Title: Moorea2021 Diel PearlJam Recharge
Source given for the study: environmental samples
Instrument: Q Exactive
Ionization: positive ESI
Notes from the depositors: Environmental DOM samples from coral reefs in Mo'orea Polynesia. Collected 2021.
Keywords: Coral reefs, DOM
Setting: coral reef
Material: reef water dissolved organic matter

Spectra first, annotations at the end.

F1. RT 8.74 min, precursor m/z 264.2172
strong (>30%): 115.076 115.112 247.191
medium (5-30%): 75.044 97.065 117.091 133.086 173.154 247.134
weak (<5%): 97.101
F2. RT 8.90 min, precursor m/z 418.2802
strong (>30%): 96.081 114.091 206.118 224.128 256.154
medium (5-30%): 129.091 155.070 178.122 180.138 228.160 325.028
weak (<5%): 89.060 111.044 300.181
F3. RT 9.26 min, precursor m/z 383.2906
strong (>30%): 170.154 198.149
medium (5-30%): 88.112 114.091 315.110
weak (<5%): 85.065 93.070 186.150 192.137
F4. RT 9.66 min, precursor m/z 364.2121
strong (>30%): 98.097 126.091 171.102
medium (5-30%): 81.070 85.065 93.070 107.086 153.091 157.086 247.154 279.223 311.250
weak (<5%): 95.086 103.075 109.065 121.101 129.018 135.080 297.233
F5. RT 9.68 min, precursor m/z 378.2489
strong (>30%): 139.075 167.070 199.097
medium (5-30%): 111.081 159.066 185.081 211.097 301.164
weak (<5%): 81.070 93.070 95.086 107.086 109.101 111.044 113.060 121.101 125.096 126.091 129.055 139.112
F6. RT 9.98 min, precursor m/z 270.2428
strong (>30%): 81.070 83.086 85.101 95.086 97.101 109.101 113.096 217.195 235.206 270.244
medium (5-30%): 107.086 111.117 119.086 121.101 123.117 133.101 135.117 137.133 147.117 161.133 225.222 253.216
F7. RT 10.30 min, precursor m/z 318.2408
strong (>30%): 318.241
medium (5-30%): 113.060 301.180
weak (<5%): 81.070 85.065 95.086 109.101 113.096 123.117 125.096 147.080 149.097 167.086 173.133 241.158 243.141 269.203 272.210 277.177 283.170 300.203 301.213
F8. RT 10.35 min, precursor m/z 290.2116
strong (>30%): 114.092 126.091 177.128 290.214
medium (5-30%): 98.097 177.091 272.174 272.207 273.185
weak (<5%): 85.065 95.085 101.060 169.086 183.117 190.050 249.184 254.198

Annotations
F1 (264.2172): C13H30NO4+; most likely C13H26O4 as [M+NH4]+. No structure assigned.
Assigned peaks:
  75.044 = C3H7O2+ (loss of C10H23NO2)
  97.065 = C6H9O+ (loss of C7H21NO3)
  97.101 = C7H13+ (loss of C6H17NO4)
  115.076 = C6H11O2+ (loss of C7H19NO2)
  115.112 = C7H15O+ (loss of C6H15NO3)
  117.091 = C6H13O2+ (loss of C7H17NO2)
  133.086 = C6H13O3+ (loss of C7H17NO)
  173.154 = C10H21O2+ (loss of C3H9NO2)
  247.191 = C13H27O4+ (loss of NH3)
F2 (418.2802): C21H40NO7+; most likely C21H39NO7 as [M+H]+. No structure assigned.
Assigned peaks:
  96.081 = C6H10N+
  114.091 = C6H12NO+
  129.091 = C7H13O2+
  155.070 = C8H11O3+
  178.122 = C11H16NO+
  180.138 = C11H18NO+
  206.118 = C12H16NO2+
  224.128 = C12H18NO3+ (loss of C9H22O4)
  228.160 = C12H22NO3+ (loss of C9H18O4)
  256.154 = C13H22NO4+ (loss of C8H18O3)
F3 (383.2906): C21H39N2O4+; most likely C21H38N2O4 as [M+H]+. No structure assigned.
Assigned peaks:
  85.065 = C5H9O+
  88.112 = C5H14N+
  114.091 = C6H12NO+
  170.154 = C10H20NO+
  186.150 = C10H20NO2+ (loss of C11H19NO2)
  198.149 = C11H20NO2+ (loss of C10H19NO2)
F4 (364.2121): Ion formula C20H30NO5+; adduct and structure open.
Assigned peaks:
  81.070 = C6H9+
  85.065 = C5H9O+
  93.070 = C7H9+
  103.075 = C5H11O2+
  107.086 = C8H11+
  129.018 = C5H5O4+
  135.080 = C9H11O+
  153.091 = C9H13O2+
  157.086 = C8H13O3+
  171.102 = C9H15O3+ (loss of C11H15NO2)
  247.154 = C12H23O5+ (loss of C8H7N)
F5 (378.2489): C18H36NO7+; most likely C18H32O7 as [M+NH4]+. No structure assigned.
Assigned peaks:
  93.070 = C7H9+
  111.081 = C7H11O+
  113.060 = C6H9O2+
  125.096 = C8H13O+
  139.075 = C8H11O2+
  159.066 = C7H11O4+
  167.070 = C9H11O3+
  185.081 = C9H13O4+ (loss of C9H23NO3)
  199.097 = C10H15O4+ (loss of C8H21NO3)
  301.164 = C15H25O6+ (loss of C3H11NO)
F6 (270.2428): Ion formula C16H32NO2+; adduct and structure open.
Assigned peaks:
  81.070 = C6H9+ (loss of C10H23NO2)
  83.086 = C6H11+ (loss of C10H21NO2)
  85.101 = C6H13+ (loss of C10H19NO2)
  95.086 = C7H11+ (loss of C9H21NO2)
  97.101 = C7H13+ (loss of C9H19NO2)
  107.086 = C8H11+ (loss of C8H21NO2)
  109.101 = C8H13+ (loss of C8H19NO2)
  111.117 = C8H15+ (loss of C8H17NO2)
  113.096 = C7H13O+ (loss of C9H19NO)
  119.086 = C9H11+ (loss of C7H21NO2)
  121.101 = C9H13+ (loss of C7H19NO2)
  123.117 = C9H15+ (loss of C7H17NO2)
  133.101 = C10H13+ (loss of C6H19NO2)
  135.117 = C10H15+ (loss of C6H17NO2)
  137.133 = C10H17+ (loss of C6H15NO2)
  147.117 = C11H15+ (loss of C5H17NO2)
  217.195 = C16H25+ (loss of 2 H2O + NH3)
  225.222 = C15H29O+ (loss of CH3NO)
  235.206 = C16H27O+ (loss of H2O + NH3)
  253.216 = C16H29O2+ (loss of NH3)
  270.244 = precursor
F7 (318.2408): Ion formula C18H33NNaO2+; adduct and structure open. Another ion of the same compound would help confirm this.
Assigned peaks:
  81.070 = C6H9+
  85.065 = C5H9O+
  95.086 = C7H11+
  109.101 = C8H13+
  113.060 = C6H9O2+
  113.096 = C7H13O+
  123.117 = C9H15+ (loss of C9H18NNaO2)
  125.096 = C8H13O+ (loss of C10H20NNaO)
  147.080 = C10H11O+ (loss of C8H22NNaO)
  149.097 = C10H13O+ (loss of C8H20NNaO)
  173.133 = C13H17+ (loss of C5H16NNaO2)
  318.241 = precursor
F8 (290.2116): No annotation.
